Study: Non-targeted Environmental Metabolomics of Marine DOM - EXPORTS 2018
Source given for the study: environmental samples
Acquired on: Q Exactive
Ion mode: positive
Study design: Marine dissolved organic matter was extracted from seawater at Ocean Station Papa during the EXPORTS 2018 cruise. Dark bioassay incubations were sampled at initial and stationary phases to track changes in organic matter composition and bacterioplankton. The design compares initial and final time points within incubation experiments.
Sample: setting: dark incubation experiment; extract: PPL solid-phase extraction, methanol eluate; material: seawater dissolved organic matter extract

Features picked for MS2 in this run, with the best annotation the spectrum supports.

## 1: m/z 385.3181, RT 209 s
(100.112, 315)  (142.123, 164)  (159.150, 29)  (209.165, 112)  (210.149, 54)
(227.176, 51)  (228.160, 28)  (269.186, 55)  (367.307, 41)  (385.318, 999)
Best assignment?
Ion C20H41N4O3+, likely [M+H]+ of C20H40N4O3; structure open. Likely class: Carboxylic acids and derivatives. (p = 0.98).
Fragment ions: m/z 100.112 C6H14N+; m/z 142.123 C8H16NO+; m/z 159.150 C8H19N2O+; m/z 209.165 C12H21N2O+ (loss of C8H20N2O2); m/z 210.149 C12H20NO2+ (loss of C8H21N3O); m/z 227.176 C12H23N2O2+ (loss of C8H18N2O); m/z 228.160 C12H22NO3+ (loss of C8H19N3); m/z 269.186 C14H25N2O3+ (loss of C6H16N2); m/z 367.307 C20H39N4O2+ (loss of H2O); m/z 385.318 C20H41N4O3+ (precursor)
Candidates for C20H40N4O3 [M+H]+, with the chance of each: CC(=O)NCCCCCCNC(=O)CCCCC(=O)NCCCCCCN (in silico) (0.19); none of these (0.81)

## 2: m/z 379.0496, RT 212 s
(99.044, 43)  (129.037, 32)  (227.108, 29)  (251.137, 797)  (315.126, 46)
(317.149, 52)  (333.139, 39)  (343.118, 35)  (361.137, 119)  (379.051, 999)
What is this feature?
No confident match or formula.

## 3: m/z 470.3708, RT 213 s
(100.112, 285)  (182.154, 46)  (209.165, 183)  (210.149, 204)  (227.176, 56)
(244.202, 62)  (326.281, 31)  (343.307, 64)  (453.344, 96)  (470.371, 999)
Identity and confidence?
Ion C24H48N5O4+, likely [M+H]+ of C24H47N5O4; structure open. (p = 0.99).
Fragment ions: m/z 100.112 C6H14N+; m/z 182.154 C11H20NO+; m/z 209.165 C12H21N2O+; m/z 210.149 C12H20NO2+; m/z 227.176 C12H23N2O2+; m/z 244.202 C12H26N3O2+; m/z 326.281 C18H36N3O2+ (loss of C6H12N2O2); m/z 343.307 C18H39N4O2+ (loss of C6H9NO2); m/z 453.344 C24H45N4O4+ (loss of NH3); m/z 470.371 C24H48N5O4+ (precursor)

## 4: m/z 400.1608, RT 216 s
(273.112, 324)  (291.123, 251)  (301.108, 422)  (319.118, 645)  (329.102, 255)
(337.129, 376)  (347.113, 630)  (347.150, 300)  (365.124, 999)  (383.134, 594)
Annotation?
Ion C18H26NO9+, likely [M+NH4]+ of C18H22O9; structure open. (p = 0.97).
Fragment ions: m/z 273.112 C16H17O4+ (loss of C2H9NO5); m/z 291.123 C16H19O5+ (loss of C2H7NO4); m/z 301.108 C17H17O5+ (loss of CH9NO4); m/z 319.118 C17H19O6+ (loss of CH7NO3); m/z 329.102 C18H17O6+ (loss of H9NO3); m/z 337.129 C17H21O7+ (loss of CH5NO2); m/z 347.113 C18H19O7+ (loss of 2 H2O + NH3); m/z 365.124 C18H21O8+ (loss of H2O + NH3); m/z 383.134 C18H23O9+ (loss of NH3)

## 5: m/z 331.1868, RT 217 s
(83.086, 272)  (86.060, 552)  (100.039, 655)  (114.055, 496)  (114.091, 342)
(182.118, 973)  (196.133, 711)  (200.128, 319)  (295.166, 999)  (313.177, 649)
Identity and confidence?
Ion C15H27N2O6+, likely [M+H]+ of C15H26N2O6; structure open. Likely class: Carboxylic acids and derivatives. (p = 0.95).
Fragment ions: m/z 83.086 C6H11+; m/z 86.060 C4H8NO+; m/z 100.039 C4H6NO2+; m/z 114.055 C5H8NO2+; m/z 114.091 C6H12NO+; m/z 182.118 C10H16NO2+ (loss of C5H11NO4); m/z 196.133 C11H18NO2+ (loss of C4H9NO4); m/z 200.128 C10H18NO3+ (loss of C5H9NO3); m/z 295.166 C15H23N2O4+ (loss of 2 H2O)
Candidates for C15H26N2O6 [M+H]+, with the chance of each: O=C(O)CCCC(=O)NCCCCCCNC(=O)CCC(=O)O (in silico) (0.09); O=C(O)CCCC(=O)NCCCCCNC(=O)CCCC(=O)O (0.05); none of these (0.86)

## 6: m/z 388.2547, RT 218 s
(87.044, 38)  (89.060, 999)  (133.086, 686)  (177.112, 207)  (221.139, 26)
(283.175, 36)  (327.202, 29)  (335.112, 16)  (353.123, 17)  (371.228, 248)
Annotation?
Octaethylene glycol, OCCOCCOCCOCCOCCOCCOCCOCCO; C16H34O9, [M+NH4]+. No standard was run. Likely class: Organooxygen compounds. (p = 0.91).
Fragment ions: m/z 89.060 C4H9O2+ (*CCOCCO); m/z 133.086 C6H13O3+ (*CCOCCOCCO); m/z 177.112 C8H17O4+ (*CCOCCOCCOCCO); m/z 371.228 C16H35O9+ (loss of NH3)
Candidates for C16H34O9 [M+NH4]+, with the chance of each: Octaethylene glycol, OCCOCCOCCOCCOCCOCCOCCOCCO (0.91); none of these (0.09)

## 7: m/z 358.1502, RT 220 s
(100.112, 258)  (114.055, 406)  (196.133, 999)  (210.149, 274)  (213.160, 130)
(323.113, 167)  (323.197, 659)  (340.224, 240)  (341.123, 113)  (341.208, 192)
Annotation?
Composition C16H24NO8+; not identified further. (p = 0.99).
Fragment ions: m/z 196.133 C11H18NO2+ (loss of C5H6O6); m/z 210.149 C12H20NO2+ (loss of C4H4O6); m/z 323.113 C16H19O7+ (loss of H2O + NH3); m/z 341.123 C16H21O8+ (loss of NH3)

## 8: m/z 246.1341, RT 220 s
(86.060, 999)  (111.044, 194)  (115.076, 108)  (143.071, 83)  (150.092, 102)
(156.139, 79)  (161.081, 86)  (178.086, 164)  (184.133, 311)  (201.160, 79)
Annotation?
Ion C11H20NO5+, likely [M+H]+ of C11H19NO5; structure open. Likely class: Carboxylic acids and derivatives. (p = 0.98).
Fragment ions: m/z 86.060 C4H8NO+ (loss of C7H12O4); m/z 111.044 C6H7O2+ (loss of C5H13NO3); m/z 115.076 C6H11O2+ (loss of C5H9NO3); m/z 143.071 C7H11O3+ (loss of C4H9NO2); m/z 150.092 C9H12NO+ (loss of C2H8O4); m/z 156.139 C9H18NO+ (loss of C2H2O4); m/z 161.081 C7H13O4+ (loss of C4H7NO); m/z 178.086 C10H12NO2+ (loss of CH8O3); m/z 184.133 C10H18NO2+ (loss of CH2O3)
Candidates for C11H19NO5 [M+H]+, with the chance of each: O=C(O)CCCCCC(=O)NCCCC(=O)O (in silico) (0.20); none of these (0.80)

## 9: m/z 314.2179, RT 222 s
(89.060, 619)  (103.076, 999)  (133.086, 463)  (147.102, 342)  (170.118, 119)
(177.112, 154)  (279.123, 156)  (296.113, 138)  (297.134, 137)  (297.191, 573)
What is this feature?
Ion C13H32NO7+, likely [M+NH4]+ of C13H28O7; structure open. (p = 0.99).
Fragment ions: m/z 89.060 C4H9O2+; m/z 103.076 C5H11O2+; m/z 133.086 C6H13O3+ (loss of C7H19NO4); m/z 147.102 C7H15O3+ (loss of C6H17NO4); m/z 170.118 C9H16NO2+ (loss of C4H16O5); m/z 297.191 C13H29O7+ (loss of NH3)
Candidates for C13H28O7 [M+NH4]+, with the chance of each: hexaethylene glycol monomethyl ether, COCCOCCOCCOCCOCCOCCO (0.46); none of these (0.54)

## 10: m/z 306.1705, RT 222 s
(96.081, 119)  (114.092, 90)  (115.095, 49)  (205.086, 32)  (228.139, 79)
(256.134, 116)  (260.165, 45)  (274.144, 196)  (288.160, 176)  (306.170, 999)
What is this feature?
Ion C17H24NO4+, likely [M+H]+ of C17H23NO4; structure open. (p = 0.87).
Fragment ions: m/z 96.081 C6H10N+; m/z 114.092 C6H12NO+ (loss of C11H12O3); m/z 205.086 C12H13O3+ (loss of C5H11NO); m/z 228.139 C15H18NO+ (loss of C2H6O3); m/z 256.134 C16H18NO2+ (loss of CH6O2); m/z 260.165 C16H22NO2+ (loss of CH2O2); m/z 274.144 C16H20NO3+ (loss of CH4O); m/z 288.160 C17H22NO3+ (loss of H2O); m/z 306.170 C17H24NO4+ (precursor)

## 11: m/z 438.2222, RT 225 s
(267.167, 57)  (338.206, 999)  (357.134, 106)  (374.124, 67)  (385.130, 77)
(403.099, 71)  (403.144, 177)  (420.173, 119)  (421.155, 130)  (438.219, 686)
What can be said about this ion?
Unknown.

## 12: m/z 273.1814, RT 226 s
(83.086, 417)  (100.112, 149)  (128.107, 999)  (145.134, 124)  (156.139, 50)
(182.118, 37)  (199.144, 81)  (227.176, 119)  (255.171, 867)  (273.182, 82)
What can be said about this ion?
Ion C13H25N2O4+, likely [M+H]+ of C13H24N2O4; structure open. (p = 0.91).
Fragment ions: m/z 83.086 C6H11+ (loss of C7H14N2O4); m/z 100.112 C6H14N+ (loss of C7H11NO4); m/z 128.107 C7H14NO+ (loss of C6H11NO3); m/z 145.134 C7H17N2O+ (loss of C6H8O3); m/z 156.139 C9H18NO+ (loss of C4H7NO3); m/z 199.144 C10H19N2O2+ (loss of C3H6O2); m/z 227.176 C12H23N2O2+ (loss of CH2O2); m/z 255.171 C13H23N2O3+ (loss of H2O); m/z 273.182 C13H25N2O4+ (precursor)

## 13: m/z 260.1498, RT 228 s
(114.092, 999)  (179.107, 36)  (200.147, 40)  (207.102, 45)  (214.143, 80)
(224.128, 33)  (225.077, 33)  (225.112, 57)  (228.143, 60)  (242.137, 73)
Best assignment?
Ion C12H22NO5+, likely [M+H]+ of C12H21NO5; structure open. (p = 0.97).
Fragment ions: m/z 114.092 C6H12NO+ (loss of C6H10O4); m/z 207.102 C12H15O3+ (loss of 2 H2O + NH3); m/z 214.143 C11H20NO3+ (loss of CH2O2); m/z 225.112 C12H17O4+ (loss of H2O + NH3)
Candidates for C12H21NO5 [M+H]+, with the chance of each: 6-(5-carboxypentylamino)-6-oxohexanoic acid, O=C(O)CCCCCNC(=O)CCCCC(=O)O (0.18); none of these (0.82)

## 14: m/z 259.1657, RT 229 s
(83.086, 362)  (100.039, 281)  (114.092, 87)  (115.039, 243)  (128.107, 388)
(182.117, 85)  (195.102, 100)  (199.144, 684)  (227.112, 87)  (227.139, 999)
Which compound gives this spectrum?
Ion C12H23N2O4+, likely [M+H]+ of C12H22N2O4; structure open. Likely class: Carboxylic acids and derivatives. (p = 0.97).
Fragment ions: m/z 83.086 C6H11+ (loss of C6H12N2O4); m/z 100.039 C4H6NO2+ (loss of C8H17NO2); m/z 114.092 C6H12NO+ (loss of C6H11NO3); m/z 115.039 C5H7O3+ (loss of C7H16N2O); m/z 128.107 C7H14NO+ (loss of C5H9NO3); m/z 182.117 C10H16NO2+ (loss of C2H7NO2); m/z 195.102 C11H15O3+ (loss of CH8N2O); m/z 199.144 C10H19N2O2+ (loss of C2H4O2); m/z 227.139 C11H19N2O3+ (loss of CH4O)

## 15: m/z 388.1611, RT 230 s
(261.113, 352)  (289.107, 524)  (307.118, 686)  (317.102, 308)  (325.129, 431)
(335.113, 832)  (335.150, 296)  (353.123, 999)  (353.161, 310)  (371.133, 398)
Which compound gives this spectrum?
Ion C17H26NO9+, likely [M+NH4]+ of C17H22O9; structure open. Likely class: Prenol lipids. (p = 0.98).
Fragment ions: m/z 261.113 C15H17O4+ (loss of C2H9NO5); m/z 289.107 C16H17O5+ (loss of CH9NO4); m/z 307.118 C16H19O6+ (loss of CH7NO3); m/z 317.102 C17H17O6+ (loss of H9NO3); m/z 325.129 C16H21O7+ (loss of CH5NO2); m/z 335.113 C17H19O7+ (loss of 2 H2O + NH3); m/z 353.123 C17H21O8+ (loss of H2O + NH3); m/z 371.133 C17H23O9+ (loss of NH3)

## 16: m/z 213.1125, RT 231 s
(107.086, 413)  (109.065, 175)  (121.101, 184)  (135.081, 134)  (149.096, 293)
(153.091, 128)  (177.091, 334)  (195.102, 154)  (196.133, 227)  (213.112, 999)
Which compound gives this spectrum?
Ion C11H17O4+, likely [M+H]+ of C11H16O4; structure open. (p = 0.92).
Fragment ions: m/z 107.086 C8H11+ (loss of C3H6O4); m/z 109.065 C7H9O+ (loss of C4H8O3); m/z 121.101 C9H13+ (loss of C2H4O4); m/z 135.081 C9H11O+ (loss of C2H6O3); m/z 149.096 C10H13O+ (loss of CH2O2 + H2O); m/z 153.091 C9H13O2+ (loss of C2H4O2); m/z 177.091 C11H13O2+ (loss of 2 H2O); m/z 195.102 C11H15O3+ (loss of H2O); m/z 213.112 C11H17O4+ (precursor)

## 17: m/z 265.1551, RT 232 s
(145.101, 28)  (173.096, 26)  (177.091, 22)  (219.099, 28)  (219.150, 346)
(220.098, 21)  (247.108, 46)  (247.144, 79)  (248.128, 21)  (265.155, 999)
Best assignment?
Composition C14H21N2O3+; not identified further. (p = 0.99).
Fragment ions: m/z 145.101 C11H13+ (loss of C3H8N2O3); m/z 173.096 C12H13O+ (loss of C2H8N2O2); m/z 177.091 C11H13O2+ (loss of C3H8N2O); m/z 219.150 C13H19N2O+ (loss of CH2O2); m/z 220.098 C12H14NO3+ (loss of C2H7N); m/z 247.144 C14H19N2O2+ (loss of H2O); m/z 248.128 C14H18NO3+ (loss of NH3); m/z 265.155 C14H21N2O3+ (precursor)

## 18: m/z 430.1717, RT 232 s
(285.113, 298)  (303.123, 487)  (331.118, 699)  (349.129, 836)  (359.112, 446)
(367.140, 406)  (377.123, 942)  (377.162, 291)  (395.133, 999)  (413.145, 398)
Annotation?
Ion C19H28NO10+, likely [M+NH4]+ of C19H24O10; structure open. (p = 0.96).
Fragment ions: m/z 285.113 C17H17O4+ (loss of C2H11NO6); m/z 303.123 C17H19O5+ (loss of C2H9NO5); m/z 331.118 C18H19O6+ (loss of CH9NO4); m/z 349.129 C18H21O7+ (loss of CH7NO3); m/z 367.140 C18H23O8+ (loss of CH5NO2); m/z 377.123 C19H21O8+ (loss of 2 H2O + NH3); m/z 395.133 C19H23O9+ (loss of H2O + NH3); m/z 413.145 C19H25O10+ (loss of NH3)

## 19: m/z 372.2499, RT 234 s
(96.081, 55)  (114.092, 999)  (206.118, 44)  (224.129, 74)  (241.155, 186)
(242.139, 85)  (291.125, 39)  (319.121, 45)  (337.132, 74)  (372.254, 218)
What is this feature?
Ion C18H34N3O5+, likely [M+H]+ of C18H33N3O5; structure open. (p = 0.96).
Fragment ions: m/z 96.081 C6H10N+; m/z 114.092 C6H12NO+; m/z 224.129 C12H18NO3+ (loss of C6H16N2O2); m/z 241.155 C12H21N2O3+ (loss of C6H13NO2); m/z 242.139 C12H20NO4+ (loss of C6H14N2O)

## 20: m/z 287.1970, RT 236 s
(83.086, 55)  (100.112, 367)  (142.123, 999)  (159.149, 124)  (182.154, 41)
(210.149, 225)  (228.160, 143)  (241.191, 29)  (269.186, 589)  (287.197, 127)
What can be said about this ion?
Ion C14H27N2O4+, likely [M+H]+ of C14H26N2O4; structure open. Likely class: Fatty Acyls. (p = 0.96).
Fragment ions: m/z 83.086 C6H11+; m/z 100.112 C6H14N+ (loss of C8H13NO4); m/z 142.123 C8H16NO+ (loss of C6H11NO3); m/z 159.149 C8H19N2O+ (loss of C6H8O3); m/z 182.154 C11H20NO+ (loss of C3H7NO3); m/z 210.149 C12H20NO2+ (loss of C2H7NO2); m/z 228.160 C12H22NO3+ (loss of C2H5NO); m/z 269.186 C14H25N2O3+ (loss of H2O); m/z 287.197 C14H27N2O4+ (precursor)
Candidates for C14H26N2O4 [M+H]+, with the chance of each: CC(=O)NCCCCCCNC(=O)CCCCC(=O)O (in silico) (0.17); none of these (0.83)

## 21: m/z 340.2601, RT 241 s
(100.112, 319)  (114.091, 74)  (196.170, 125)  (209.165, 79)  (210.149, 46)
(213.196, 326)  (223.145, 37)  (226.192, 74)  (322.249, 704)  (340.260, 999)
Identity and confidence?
Ion C18H34N3O3+, likely [M+H]+ of C18H33N3O3; structure open. Likely class: Lactams. (p = 0.92).
Fragment ions: m/z 100.112 C6H14N+; m/z 114.091 C6H12NO+; m/z 196.170 C12H22NO+ (loss of C6H12N2O2); m/z 209.165 C12H21N2O+ (loss of C6H13NO2); m/z 210.149 C12H20NO2+ (loss of C6H14N2O); m/z 213.196 C12H25N2O+ (loss of C6H9NO2); m/z 223.145 C12H19N2O2+ (loss of C6H15NO); m/z 226.192 C12H24N3O+ (loss of C6H10O2); m/z 322.249 C18H32N3O2+ (loss of H2O); m/z 340.260 C18H34N3O3+ (precursor)
Candidates for C18H33N3O3 [M+H]+, with the chance of each: O=C1CCCCCNC(=O)CCCCC(=O)NCCCCCCN1 (in silico) (0.17); O=C1CCCCCNC(=O)CCCCCNC(=O)CCCCCN1 (0.12); none of these (0.71)

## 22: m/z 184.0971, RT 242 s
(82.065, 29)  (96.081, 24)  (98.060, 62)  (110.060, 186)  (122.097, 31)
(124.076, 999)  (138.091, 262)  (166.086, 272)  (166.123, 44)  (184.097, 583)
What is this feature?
Composition C9H14NO3+; not identified further. (p = 1.00).
Fragment ions: m/z 98.060 C5H8NO+ (loss of C4H6O2); m/z 110.060 C6H8NO+ (loss of C3H6O2); m/z 124.076 C7H10NO+ (loss of C2H4O2); m/z 138.091 C8H12NO+ (loss of CH2O2); m/z 166.086 C9H12NO2+ (loss of H2O); m/z 184.097 C9H14NO3+ (precursor)

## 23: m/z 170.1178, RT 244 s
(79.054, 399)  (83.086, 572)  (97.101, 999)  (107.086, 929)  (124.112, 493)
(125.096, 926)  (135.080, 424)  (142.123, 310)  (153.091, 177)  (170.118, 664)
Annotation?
Composition C9H16NO2+; not identified further. (p = 1.00).
Fragment ions: m/z 79.054 C6H7+ (loss of C3H9NO2); m/z 83.086 C6H11+ (loss of C3H5NO2); m/z 97.101 C7H13+ (loss of C2H3NO2); m/z 107.086 C8H11+ (loss of CH5NO2); m/z 124.112 C8H14N+ (loss of CH2O2); m/z 125.096 C8H13O+ (loss of CH3NO); m/z 135.080 C9H11O+ (loss of H2O + NH3); m/z 142.123 C8H16NO+ (loss of CO); m/z 153.091 C9H13O2+ (loss of NH3); m/z 170.118 C9H16NO2+ (precursor)

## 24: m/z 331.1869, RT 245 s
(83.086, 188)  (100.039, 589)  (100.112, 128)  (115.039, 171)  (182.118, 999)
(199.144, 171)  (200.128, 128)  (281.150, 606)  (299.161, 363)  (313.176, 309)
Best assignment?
Ion C15H27N2O6+, likely [M+H]+ of C15H26N2O6; structure open. (p = 0.99).
Fragment ions: m/z 83.086 C6H11+; m/z 100.039 C4H6NO2+; m/z 100.112 C6H14N+; m/z 115.039 C5H7O3+; m/z 182.118 C10H16NO2+ (loss of C5H11NO4); m/z 199.144 C10H19N2O2+ (loss of C5H8O4); m/z 200.128 C10H18NO3+ (loss of C5H9NO3); m/z 281.150 C14H21N2O4+ (loss of CH6O2); m/z 299.161 C14H23N2O5+ (loss of CH4O); m/z 313.176 C15H25N2O5+ (loss of H2O)

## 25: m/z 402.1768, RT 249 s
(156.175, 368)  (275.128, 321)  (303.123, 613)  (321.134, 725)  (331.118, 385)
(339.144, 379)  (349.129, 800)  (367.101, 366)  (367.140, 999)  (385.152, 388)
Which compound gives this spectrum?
Composition C18H28NO9+; not identified further. (p = 1.00).
Fragment ions: m/z 156.175 C10H22N+; m/z 275.128 C16H19O4+ (loss of C2H9NO5); m/z 303.123 C17H19O5+ (loss of CH9NO4); m/z 321.134 C17H21O6+ (loss of CH7NO3); m/z 331.118 C18H19O6+ (loss of H9NO3); m/z 339.144 C17H23O7+ (loss of CH5NO2); m/z 349.129 C18H21O7+ (loss of 2 H2O + NH3); m/z 367.140 C18H23O8+ (loss of H2O + NH3)

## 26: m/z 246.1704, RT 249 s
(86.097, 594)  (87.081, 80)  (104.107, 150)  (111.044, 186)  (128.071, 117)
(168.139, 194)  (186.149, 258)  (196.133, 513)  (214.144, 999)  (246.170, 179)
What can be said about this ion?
Composition C12H24NO4+; not identified further. (p = 1.00).
Fragment ions: m/z 86.097 C5H12N+ (loss of C7H12O4); m/z 87.081 C5H11O+ (loss of C7H13NO3); m/z 104.107 C5H14NO+ (loss of C7H10O3); m/z 111.044 C6H7O2+ (loss of C6H17NO2); m/z 128.071 C6H10NO2+ (loss of C6H14O2); m/z 168.139 C10H18NO+ (loss of C2H6O3); m/z 186.149 C10H20NO2+ (loss of C2H4O2); m/z 196.133 C11H18NO2+ (loss of CH6O2); m/z 214.144 C11H20NO3+ (loss of CH4O); m/z 246.170 C12H24NO4+ (precursor)

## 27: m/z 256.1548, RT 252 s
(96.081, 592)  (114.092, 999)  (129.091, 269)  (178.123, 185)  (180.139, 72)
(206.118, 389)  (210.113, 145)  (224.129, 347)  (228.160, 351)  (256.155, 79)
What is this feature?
Composition C13H22NO4+; not identified further. (p = 0.99).
Fragment ions: m/z 96.081 C6H10N+ (loss of C7H12O4); m/z 114.092 C6H12NO+ (loss of C7H10O3); m/z 129.091 C7H13O2+ (loss of C6H9NO2); m/z 178.123 C11H16NO+ (loss of C2H6O3); m/z 180.139 C11H18NO+ (loss of C2H4O3); m/z 206.118 C12H16NO2+ (loss of CH6O2); m/z 210.113 C11H16NO3+ (loss of C2H6O); m/z 224.129 C12H18NO3+ (loss of CH4O); m/z 228.160 C12H22NO3+ (loss of CO); m/z 256.155 C13H22NO4+ (precursor)

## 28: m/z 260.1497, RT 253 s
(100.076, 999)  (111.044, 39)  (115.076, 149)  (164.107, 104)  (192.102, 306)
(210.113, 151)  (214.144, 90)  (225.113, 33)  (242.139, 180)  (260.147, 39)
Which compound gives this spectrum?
Ion C12H22NO5+, likely [M+H]+ of C12H21NO5; structure open. (p = 0.99).
Fragment ions: m/z 100.076 C5H10NO+ (loss of C7H12O4); m/z 115.076 C6H11O2+ (loss of C6H11NO3); m/z 164.107 C10H14NO+ (loss of C2H8O4); m/z 192.102 C11H14NO2+ (loss of CH8O3); m/z 210.113 C11H16NO3+ (loss of CH6O2); m/z 214.144 C11H20NO3+ (loss of CH2O2); m/z 242.139 C12H20NO4+ (loss of H2O); m/z 260.147 C12H22NO5+ (precursor)
Candidates for C12H21NO5 [M+H]+, with the chance of each: O=C(O)CCCCCC(=O)NCCCCC(=O)O (in silico) (0.11); 6-(5-carboxypentylamino)-6-oxohexanoic acid, O=C(O)CCCCCNC(=O)CCCCC(=O)O (0.04); CC(C)C(NC(=O)CCCCCC(=O)O)C(=O)O (in silico) (0.03); none of these (0.82)

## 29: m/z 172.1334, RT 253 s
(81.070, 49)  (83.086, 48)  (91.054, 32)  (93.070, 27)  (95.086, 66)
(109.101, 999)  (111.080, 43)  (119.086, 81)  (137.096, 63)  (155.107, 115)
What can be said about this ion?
Ion C9H18NO2+, likely [M+NH4]+ of C9H14O2; structure open. (p = 0.83).
Fragment ions: m/z 81.070 C6H9+ (loss of C3H9NO2); m/z 83.086 C6H11+ (loss of C3H7NO2); m/z 95.086 C7H11+ (loss of C2H7NO2); m/z 109.101 C8H13+ (loss of CH5NO2); m/z 111.080 C7H11O+ (loss of C2H7NO); m/z 119.086 C9H11+ (loss of 2 H2O + NH3); m/z 137.096 C9H13O+ (loss of H2O + NH3); m/z 155.107 C9H15O2+ (loss of NH3)

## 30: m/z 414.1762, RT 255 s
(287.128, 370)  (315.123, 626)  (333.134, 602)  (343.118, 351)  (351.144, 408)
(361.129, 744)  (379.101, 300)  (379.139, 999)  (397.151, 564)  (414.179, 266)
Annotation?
Composition C19H28NO9+; not identified further. (p = 1.00).
Fragment ions: m/z 287.128 C17H19O4+ (loss of C2H9NO5); m/z 315.123 C18H19O5+ (loss of CH9NO4); m/z 333.134 C18H21O6+ (loss of CH7NO3); m/z 343.118 C19H19O6+ (loss of H9NO3); m/z 351.144 C18H23O7+ (loss of CH5NO2); m/z 361.129 C19H21O7+ (loss of 2 H2O + NH3); m/z 379.139 C19H23O8+ (loss of H2O + NH3); m/z 414.179 C19H28NO9+ (precursor)
